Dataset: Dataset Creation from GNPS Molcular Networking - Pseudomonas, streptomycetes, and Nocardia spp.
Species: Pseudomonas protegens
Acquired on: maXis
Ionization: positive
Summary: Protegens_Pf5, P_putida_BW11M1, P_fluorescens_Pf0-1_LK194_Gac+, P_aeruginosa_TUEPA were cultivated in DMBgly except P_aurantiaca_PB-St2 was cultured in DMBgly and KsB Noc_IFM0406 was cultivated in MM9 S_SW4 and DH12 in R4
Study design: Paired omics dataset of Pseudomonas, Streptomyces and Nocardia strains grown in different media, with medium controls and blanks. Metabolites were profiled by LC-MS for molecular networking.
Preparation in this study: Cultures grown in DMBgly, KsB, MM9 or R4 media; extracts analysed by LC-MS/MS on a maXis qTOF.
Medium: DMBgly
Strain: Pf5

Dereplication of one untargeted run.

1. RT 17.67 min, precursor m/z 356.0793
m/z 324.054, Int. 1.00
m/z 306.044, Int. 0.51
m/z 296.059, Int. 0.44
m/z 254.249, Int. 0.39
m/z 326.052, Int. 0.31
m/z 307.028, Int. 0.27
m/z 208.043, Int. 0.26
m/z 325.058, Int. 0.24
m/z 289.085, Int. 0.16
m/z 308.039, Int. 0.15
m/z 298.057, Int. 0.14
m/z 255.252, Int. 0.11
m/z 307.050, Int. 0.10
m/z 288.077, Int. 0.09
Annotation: Likely formula C18H14ClN3O3 ([M+H]+, ion C18H15ClN3O3+).
Assigned peaks: 288.077 C17H10N3O2+ | 289.085 C17H11N3O2+• | 296.059 C16H11ClN3O+ | 306.044 C17H9ClN3O+ | 307.028 C17H8ClN2O2+ | 307.050 C17H10ClN3O+• | 324.054 C17H11ClN3O2+

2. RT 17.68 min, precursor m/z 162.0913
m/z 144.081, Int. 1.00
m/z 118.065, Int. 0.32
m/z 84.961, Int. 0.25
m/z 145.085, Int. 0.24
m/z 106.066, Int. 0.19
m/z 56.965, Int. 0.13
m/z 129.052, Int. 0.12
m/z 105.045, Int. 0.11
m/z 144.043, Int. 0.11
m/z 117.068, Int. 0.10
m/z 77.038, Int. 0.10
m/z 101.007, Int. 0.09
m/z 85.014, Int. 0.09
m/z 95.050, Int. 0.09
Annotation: Likely formula C10H11NO ([M+H]+, ion C10H12NO+).
Assigned peaks: 77.038 C6H5+ | 95.050 C6H7O+ | 106.066 C7H8N+ | 118.065 C8H8N+ | 144.081 C10H10N+

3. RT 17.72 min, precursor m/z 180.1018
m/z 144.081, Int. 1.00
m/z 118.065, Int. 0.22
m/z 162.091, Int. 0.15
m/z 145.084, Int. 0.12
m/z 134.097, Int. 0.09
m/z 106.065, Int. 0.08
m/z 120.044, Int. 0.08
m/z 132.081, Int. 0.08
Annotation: Likely formula C10H13NO2 ([M+H]+, ion C10H14NO2+).
Possible structures for C10H13NO2 [M+H]+ (probability): 2-(propylamino)benzoic acid, CCCNc1ccccc1C(=O)O, p=17% | other, p=83%
Assigned peaks: 106.065 C7H8N+ | 118.065 C8H8N+ | 120.044 C7H6NO+ | 132.081 C9H10N+ | 134.097 C9H12N+ | 144.081 C10H10N+ | 162.091 C10H12NO+

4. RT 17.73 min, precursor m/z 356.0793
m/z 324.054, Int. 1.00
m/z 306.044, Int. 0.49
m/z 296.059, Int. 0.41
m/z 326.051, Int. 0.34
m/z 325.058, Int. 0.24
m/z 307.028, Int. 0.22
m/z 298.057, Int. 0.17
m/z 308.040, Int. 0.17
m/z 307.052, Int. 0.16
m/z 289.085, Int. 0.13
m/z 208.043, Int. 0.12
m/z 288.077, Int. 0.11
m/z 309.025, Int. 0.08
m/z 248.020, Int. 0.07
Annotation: Likely formula C18H14ClN3O3 ([M+H]+, ion C18H15ClN3O3+).
Assigned peaks: 288.077 C17H10N3O2+ | 289.085 C17H11N3O2+• | 296.059 C16H11ClN3O+ | 306.044 C17H9ClN3O+ | 307.028 C17H8ClN2O2+ | 307.052 C17H10ClN3O+• | 324.054 C17H11ClN3O2+

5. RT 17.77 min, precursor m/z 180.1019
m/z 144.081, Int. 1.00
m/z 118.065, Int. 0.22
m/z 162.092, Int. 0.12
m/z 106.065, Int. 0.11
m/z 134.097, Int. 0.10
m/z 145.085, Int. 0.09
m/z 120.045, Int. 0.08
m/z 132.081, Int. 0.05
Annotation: Likely formula C10H13NO2 ([M+H]+, ion C10H14NO2+).
Possible structures for C10H13NO2 [M+H]+ (probability): 2-(propylamino)benzoic acid, CCCNc1ccccc1C(=O)O, p=17% | other, p=83%
Assigned peaks: 106.065 C7H8N+ | 118.065 C8H8N+ | 120.045 C7H6NO+ | 132.081 C9H10N+ | 134.097 C9H12N+ | 144.081 C10H10N+ | 162.092 C10H12NO+

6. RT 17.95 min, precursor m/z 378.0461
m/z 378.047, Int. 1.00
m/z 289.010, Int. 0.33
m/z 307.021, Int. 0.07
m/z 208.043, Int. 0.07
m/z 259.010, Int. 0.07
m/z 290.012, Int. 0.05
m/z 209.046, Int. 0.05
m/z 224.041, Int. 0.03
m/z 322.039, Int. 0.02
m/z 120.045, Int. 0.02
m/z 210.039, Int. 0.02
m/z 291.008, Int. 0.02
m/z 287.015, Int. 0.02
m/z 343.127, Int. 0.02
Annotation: No confident match or formula.

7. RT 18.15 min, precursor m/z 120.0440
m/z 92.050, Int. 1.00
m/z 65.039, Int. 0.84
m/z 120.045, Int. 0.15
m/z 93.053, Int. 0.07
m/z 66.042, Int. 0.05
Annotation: The ion is C7H6NO+.
Assigned peaks: 65.039 C5H5+ | 92.050 C6H6N+ | 120.045 precursor

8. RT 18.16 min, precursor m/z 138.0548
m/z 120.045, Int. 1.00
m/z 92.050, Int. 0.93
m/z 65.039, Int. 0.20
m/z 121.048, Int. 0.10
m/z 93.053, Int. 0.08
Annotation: The ion is C7H8NO2+. Class: Benzene and substituted derivatives.
Assigned peaks: 65.039 C5H5+ | 92.050 C6H6N+ | 120.045 C7H6NO+

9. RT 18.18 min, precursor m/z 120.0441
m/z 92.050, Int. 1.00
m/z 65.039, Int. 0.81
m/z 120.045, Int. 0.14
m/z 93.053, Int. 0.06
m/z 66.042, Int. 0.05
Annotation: The ion is C7H6NO+.
Assigned peaks: 65.039 C5H5+ | 92.050 C6H6N+ | 120.045 precursor

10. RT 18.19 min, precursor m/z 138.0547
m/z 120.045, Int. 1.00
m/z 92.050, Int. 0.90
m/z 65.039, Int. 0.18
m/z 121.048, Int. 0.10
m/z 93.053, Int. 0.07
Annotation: The ion is C7H8NO2+. Class: Benzene and substituted derivatives.
Assigned peaks: 65.039 C5H5+ | 92.050 C6H6N+ | 120.045 C7H6NO+

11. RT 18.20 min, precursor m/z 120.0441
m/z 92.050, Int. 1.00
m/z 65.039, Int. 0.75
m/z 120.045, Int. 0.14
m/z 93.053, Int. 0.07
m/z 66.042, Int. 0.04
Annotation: The ion is C7H6NO+. Co-elutes with 8, which gives this ion as a fragment: possibly formed in the source.
Assigned peaks: 65.039 C5H5+ | 92.050 C6H6N+ | 120.045 precursor

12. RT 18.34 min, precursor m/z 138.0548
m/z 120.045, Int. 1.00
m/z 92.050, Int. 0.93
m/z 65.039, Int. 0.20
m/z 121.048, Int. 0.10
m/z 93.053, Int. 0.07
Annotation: The ion is C7H8NO2+. Class: Benzene and substituted derivatives.
Assigned peaks: 65.039 C5H5+ | 92.050 C6H6N+ | 120.045 C7H6NO+

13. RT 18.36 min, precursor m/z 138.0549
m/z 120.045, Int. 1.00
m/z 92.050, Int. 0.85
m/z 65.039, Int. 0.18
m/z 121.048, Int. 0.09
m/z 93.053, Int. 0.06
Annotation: The ion is C7H8NO2+. Class: Benzene and substituted derivatives.
Assigned peaks: 65.039 C5H5+ | 92.050 C6H6N+ | 120.045 C7H6NO+

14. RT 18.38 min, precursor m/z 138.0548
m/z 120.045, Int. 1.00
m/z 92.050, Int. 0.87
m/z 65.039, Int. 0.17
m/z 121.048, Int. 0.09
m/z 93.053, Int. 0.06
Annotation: The ion is C7H8NO2+. Class: Benzene and substituted derivatives.
Assigned peaks: 65.039 C5H5+ | 92.050 C6H6N+ | 120.045 C7H6NO+

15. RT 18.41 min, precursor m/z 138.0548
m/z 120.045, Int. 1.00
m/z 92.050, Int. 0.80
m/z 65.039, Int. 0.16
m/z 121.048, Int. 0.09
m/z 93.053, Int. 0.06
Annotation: The ion is C7H8NO2+. Class: Benzene and substituted derivatives.
Assigned peaks: 65.039 C5H5+ | 92.050 C6H6N+ | 120.045 C7H6NO+

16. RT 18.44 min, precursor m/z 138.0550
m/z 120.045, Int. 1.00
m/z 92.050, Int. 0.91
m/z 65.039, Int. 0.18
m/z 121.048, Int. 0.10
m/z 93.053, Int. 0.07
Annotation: The ion is C7H8NO2+. Class: Benzene and substituted derivatives.
Assigned peaks: 65.039 C5H5+ | 92.050 C6H6N+ | 120.045 C7H6NO+

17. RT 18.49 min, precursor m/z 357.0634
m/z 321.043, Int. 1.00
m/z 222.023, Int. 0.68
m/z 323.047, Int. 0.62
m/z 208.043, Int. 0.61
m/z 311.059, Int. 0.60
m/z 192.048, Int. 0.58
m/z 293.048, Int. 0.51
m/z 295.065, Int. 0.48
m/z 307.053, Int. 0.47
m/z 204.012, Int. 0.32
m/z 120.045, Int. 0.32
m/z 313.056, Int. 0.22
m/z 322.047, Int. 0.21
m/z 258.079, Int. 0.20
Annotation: Likely formula C18H13ClN2O4 ([M+H]+, ion C18H14ClN2O4+).
Assigned peaks: 120.045 C7H6NO+ | 222.023 C15H7Cl+• | 258.079 C17H10N2O+• | 293.048 C17H10ClN2O+ | 295.065 C17H12ClN2O+ | 311.059 C17H12ClN2O2+ | 321.043 C18H10ClN2O2+

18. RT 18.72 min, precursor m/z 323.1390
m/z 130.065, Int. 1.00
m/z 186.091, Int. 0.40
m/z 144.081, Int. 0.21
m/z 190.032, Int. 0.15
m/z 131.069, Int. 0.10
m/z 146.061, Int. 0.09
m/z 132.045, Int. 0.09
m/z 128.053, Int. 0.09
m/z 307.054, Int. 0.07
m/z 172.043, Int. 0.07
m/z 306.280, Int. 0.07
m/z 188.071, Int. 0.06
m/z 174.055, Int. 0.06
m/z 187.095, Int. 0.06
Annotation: Likely formula C19H18N2O3 ([M+H]+, ion C19H19N2O3+).
Assigned peaks: 130.065 C9H8N+ | 132.045 C8H6NO+ | 144.081 C10H10N+ | 146.061 C9H8NO+ | 174.055 C10H8NO2+ | 186.091 C12H12NO+ | 188.071 C11H10NO2+

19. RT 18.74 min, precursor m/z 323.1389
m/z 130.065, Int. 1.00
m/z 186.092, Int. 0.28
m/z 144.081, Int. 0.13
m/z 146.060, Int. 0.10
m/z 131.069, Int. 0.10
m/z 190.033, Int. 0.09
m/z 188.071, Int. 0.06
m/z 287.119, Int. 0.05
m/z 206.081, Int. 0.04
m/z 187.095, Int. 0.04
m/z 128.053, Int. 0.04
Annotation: Likely formula C19H18N2O3 ([M+H]+, ion C19H19N2O3+).
Assigned peaks: 130.065 C9H8N+ | 144.081 C10H10N+ | 146.060 C9H8NO+ | 186.092 C12H12NO+ | 188.071 C11H10NO2+ | 206.081 C11H12NO3+ | 287.119 C19H15N2O+

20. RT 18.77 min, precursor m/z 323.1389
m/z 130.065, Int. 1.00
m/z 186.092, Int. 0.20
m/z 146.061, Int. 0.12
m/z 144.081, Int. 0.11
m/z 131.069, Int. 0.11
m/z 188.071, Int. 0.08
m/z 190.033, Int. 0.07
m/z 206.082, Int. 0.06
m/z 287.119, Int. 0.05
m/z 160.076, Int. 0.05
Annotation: Likely formula C19H18N2O3 ([M+H]+, ion C19H19N2O3+).
Assigned peaks: 130.065 C9H8N+ | 144.081 C10H10N+ | 146.061 C9H8NO+ | 160.076 C10H10NO+ | 186.092 C12H12NO+ | 188.071 C11H10NO2+ | 206.082 C11H12NO3+ | 287.119 C19H15N2O+

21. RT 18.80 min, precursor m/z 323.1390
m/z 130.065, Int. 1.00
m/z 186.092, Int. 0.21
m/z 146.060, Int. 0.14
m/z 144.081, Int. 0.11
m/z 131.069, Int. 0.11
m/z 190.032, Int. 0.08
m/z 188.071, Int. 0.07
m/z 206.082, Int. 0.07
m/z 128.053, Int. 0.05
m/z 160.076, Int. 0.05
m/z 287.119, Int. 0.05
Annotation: Likely formula C19H18N2O3 ([M+H]+, ion C19H19N2O3+).
Assigned peaks: 130.065 C9H8N+ | 144.081 C10H10N+ | 146.060 C9H8NO+ | 160.076 C10H10NO+ | 186.092 C12H12NO+ | 188.071 C11H10NO2+ | 206.082 C11H12NO3+ | 287.119 C19H15N2O+

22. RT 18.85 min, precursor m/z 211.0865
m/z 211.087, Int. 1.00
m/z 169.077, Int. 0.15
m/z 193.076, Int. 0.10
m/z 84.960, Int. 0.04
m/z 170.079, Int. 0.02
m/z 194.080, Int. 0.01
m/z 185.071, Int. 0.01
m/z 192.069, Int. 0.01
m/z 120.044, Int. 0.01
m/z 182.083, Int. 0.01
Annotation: Likely formula C13H10N2O ([M+H]+, ion C13H11N2O+).
Possible structures for C13H10N2O [M+H]+ (probability): 1-acetyl beta carboline, CC(=O)c1nccc2c1[nH]c1ccccc12, p=30% | 1-(3H-benzo[e]benzimidazol-2-yl)ethanone, CC(=O)c1nc2c(ccc3ccccc32)[nH]1, p=5% | other, p=65%
Assigned peaks: 120.044 C7H6NO+ | 169.077 C11H9N2+ | 185.071 C11H9N2O+ | 193.076 C13H9N2+ | 211.087 precursor

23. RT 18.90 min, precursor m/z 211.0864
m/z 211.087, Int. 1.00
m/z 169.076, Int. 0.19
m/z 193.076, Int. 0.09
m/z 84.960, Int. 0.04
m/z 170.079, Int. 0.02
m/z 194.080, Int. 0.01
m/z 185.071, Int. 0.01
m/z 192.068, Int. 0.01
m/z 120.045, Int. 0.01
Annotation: Best structure, with high confidence: 1-acetyl beta carboline, CC(=O)c1nccc2c1[nH]c1ccccc12 (C13H10N2O, [M+H]+). Class: Harmala alkaloids.
Possible structures for C13H10N2O [M+H]+ (probability): 1-acetyl beta carboline, CC(=O)c1nccc2c1[nH]c1ccccc12, p=90% | other, p=10%
Assigned peaks: 120.045 C7H6NO+ | 169.076 C11H9N2+ | 185.071 C11H9N2O+ | 193.076 C13H9N2+ | 211.087 precursor

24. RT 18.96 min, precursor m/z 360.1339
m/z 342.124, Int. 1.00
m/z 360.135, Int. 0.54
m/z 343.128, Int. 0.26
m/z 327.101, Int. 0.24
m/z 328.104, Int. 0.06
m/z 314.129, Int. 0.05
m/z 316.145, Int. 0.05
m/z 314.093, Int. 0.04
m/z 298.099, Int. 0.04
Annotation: Likely formula C21H17N3O3 ([M+H]+, ion C21H18N3O3+).
Assigned peaks: 314.093 C19H12N3O2+ | 314.129 C20H16N3O+ | 316.145 C20H18N3O+ | 327.101 C20H13N3O2+• | 342.124 C21H16N3O2+ | 360.135 precursor

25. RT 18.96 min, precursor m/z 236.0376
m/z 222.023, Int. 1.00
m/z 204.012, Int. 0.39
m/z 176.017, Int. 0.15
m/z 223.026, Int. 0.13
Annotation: Likely formula C11H9NO3S ([M+H]+, ion C11H10NO3S+).
Possible structures for C11H9NO3S [M+H]+ (probability): methyl 2-(2-hydroxyphenyl)-thiazole-4-carboxylate, COC(=O)c1csc(-c2ccccc2O)n1, p=43% | methyl 2-(4-hydroxyphenyl)-1,3-thiazole-4-carboxylate, COC(=O)c1csc(-c2ccc(O)cc2)n1, p=12% | methyl 4-hydroxy-2-sulfanylidene-1H-quinoline-3-carboxylate, COC(=O)c1c(O)c2ccccc2[nH]c1=S, p=3% | other, p=42%
Assigned peaks: 176.017 C9H6NOS+ | 204.012 C10H6NO2S+ | 222.023 C10H8NO3S+

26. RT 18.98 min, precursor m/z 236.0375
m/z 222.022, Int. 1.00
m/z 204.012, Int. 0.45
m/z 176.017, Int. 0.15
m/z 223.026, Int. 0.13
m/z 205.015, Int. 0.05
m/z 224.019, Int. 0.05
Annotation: Likely formula C11H9NO3S ([M+H]+, ion C11H10NO3S+).
Possible structures for C11H9NO3S [M+H]+ (probability): methyl 2-(2-hydroxyphenyl)-thiazole-4-carboxylate, COC(=O)c1csc(-c2ccccc2O)n1, p=43% | methyl 2-(4-hydroxyphenyl)-1,3-thiazole-4-carboxylate, COC(=O)c1csc(-c2ccc(O)cc2)n1, p=12% | methyl 4-hydroxy-2-sulfanylidene-1H-quinoline-3-carboxylate, COC(=O)c1c(O)c2ccccc2[nH]c1=S, p=3% | other, p=42%
Assigned peaks: 176.017 C9H6NOS+ | 204.012 C10H6NO2S+ | 222.022 C10H8NO3S+

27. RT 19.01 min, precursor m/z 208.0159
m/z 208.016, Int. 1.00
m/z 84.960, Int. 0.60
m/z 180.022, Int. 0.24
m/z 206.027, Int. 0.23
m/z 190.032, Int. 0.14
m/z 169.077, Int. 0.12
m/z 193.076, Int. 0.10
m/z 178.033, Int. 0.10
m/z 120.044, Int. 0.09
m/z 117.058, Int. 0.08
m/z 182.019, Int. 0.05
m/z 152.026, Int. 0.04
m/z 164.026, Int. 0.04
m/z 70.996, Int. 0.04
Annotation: Unknown.

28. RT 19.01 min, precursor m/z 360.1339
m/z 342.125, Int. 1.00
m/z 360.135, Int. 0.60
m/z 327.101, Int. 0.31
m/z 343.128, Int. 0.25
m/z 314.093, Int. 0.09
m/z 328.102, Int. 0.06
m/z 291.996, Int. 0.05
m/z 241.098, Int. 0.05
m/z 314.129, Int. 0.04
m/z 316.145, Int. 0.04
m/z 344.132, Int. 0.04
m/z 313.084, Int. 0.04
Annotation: Likely formula C21H17N3O3 ([M+H]+, ion C21H18N3O3+).
Assigned peaks: 241.098 C14H13N2O2+ | 314.093 C19H12N3O2+ | 314.129 C20H16N3O+ | 316.145 C20H18N3O+ | 327.101 C20H13N3O2+• | 342.125 C21H16N3O2+ | 360.135 precursor

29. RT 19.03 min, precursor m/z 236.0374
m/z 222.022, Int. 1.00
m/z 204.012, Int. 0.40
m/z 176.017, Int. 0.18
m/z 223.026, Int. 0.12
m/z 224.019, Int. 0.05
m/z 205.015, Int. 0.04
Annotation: Likely formula C11H9NO3S ([M+H]+, ion C11H10NO3S+).
Possible structures for C11H9NO3S [M+H]+ (probability): methyl 2-(2-hydroxyphenyl)-thiazole-4-carboxylate, COC(=O)c1csc(-c2ccccc2O)n1, p=43% | methyl 2-(4-hydroxyphenyl)-1,3-thiazole-4-carboxylate, COC(=O)c1csc(-c2ccc(O)cc2)n1, p=12% | methyl 4-hydroxy-2-sulfanylidene-1H-quinoline-3-carboxylate, COC(=O)c1c(O)c2ccccc2[nH]c1=S, p=3% | other, p=42%
Assigned peaks: 176.017 C9H6NOS+ | 204.012 C10H6NO2S+ | 222.022 C10H8NO3S+

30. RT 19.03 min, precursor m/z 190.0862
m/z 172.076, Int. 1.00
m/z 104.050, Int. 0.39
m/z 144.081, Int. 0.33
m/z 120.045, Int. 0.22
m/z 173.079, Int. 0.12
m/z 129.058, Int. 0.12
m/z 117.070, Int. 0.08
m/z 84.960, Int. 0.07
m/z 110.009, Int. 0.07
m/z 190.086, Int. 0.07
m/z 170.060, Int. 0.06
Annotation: Likely formula C11H11NO2 ([M+H]+, ion C11H12NO2+).
Assigned peaks: 104.050 C7H6N+ | 117.070 C9H9+ | 120.045 C7H6NO+ | 129.058 C9H7N+• | 144.081 C10H10N+ | 172.076 C11H10NO+ | 190.086 precursor

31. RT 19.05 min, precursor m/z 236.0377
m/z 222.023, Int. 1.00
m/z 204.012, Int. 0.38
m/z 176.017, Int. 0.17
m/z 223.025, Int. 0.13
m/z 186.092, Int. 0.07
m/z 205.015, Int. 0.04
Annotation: Likely formula C11H9NO3S ([M+H]+, ion C11H10NO3S+).
Possible structures for C11H9NO3S [M+H]+ (probability): methyl 2-(2-hydroxyphenyl)-thiazole-4-carboxylate, COC(=O)c1csc(-c2ccccc2O)n1, p=43% | methyl 2-(4-hydroxyphenyl)-1,3-thiazole-4-carboxylate, COC(=O)c1csc(-c2ccc(O)cc2)n1, p=12% | methyl 4-hydroxy-2-sulfanylidene-1H-quinoline-3-carboxylate, COC(=O)c1c(O)c2ccccc2[nH]c1=S, p=3% | other, p=42%
Assigned peaks: 176.017 C9H6NOS+ | 204.012 C10H6NO2S+ | 222.023 C10H8NO3S+

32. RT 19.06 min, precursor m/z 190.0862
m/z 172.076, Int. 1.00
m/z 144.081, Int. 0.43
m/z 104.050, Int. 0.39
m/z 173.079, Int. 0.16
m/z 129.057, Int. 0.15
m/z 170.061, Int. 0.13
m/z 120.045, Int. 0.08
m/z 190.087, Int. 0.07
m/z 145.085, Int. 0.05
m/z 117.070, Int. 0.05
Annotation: Likely formula C11H11NO2 ([M+H]+, ion C11H12NO2+).
Assigned peaks: 104.050 C7H6N+ | 117.070 C9H9+ | 120.045 C7H6NO+ | 129.057 C9H7N+• | 144.081 C10H10N+ | 172.076 C11H10NO+ | 190.087 precursor

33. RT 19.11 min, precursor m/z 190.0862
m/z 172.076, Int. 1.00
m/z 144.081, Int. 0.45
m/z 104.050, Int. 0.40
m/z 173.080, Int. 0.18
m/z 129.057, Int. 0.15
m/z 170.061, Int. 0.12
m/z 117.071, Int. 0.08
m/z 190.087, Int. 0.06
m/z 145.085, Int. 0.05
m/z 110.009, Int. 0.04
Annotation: Likely formula C11H11NO2 ([M+H]+, ion C11H12NO2+).
Assigned peaks: 104.050 C7H6N+ | 117.071 C9H9+ | 129.057 C9H7N+• | 144.081 C10H10N+ | 172.076 C11H10NO+ | 190.087 precursor
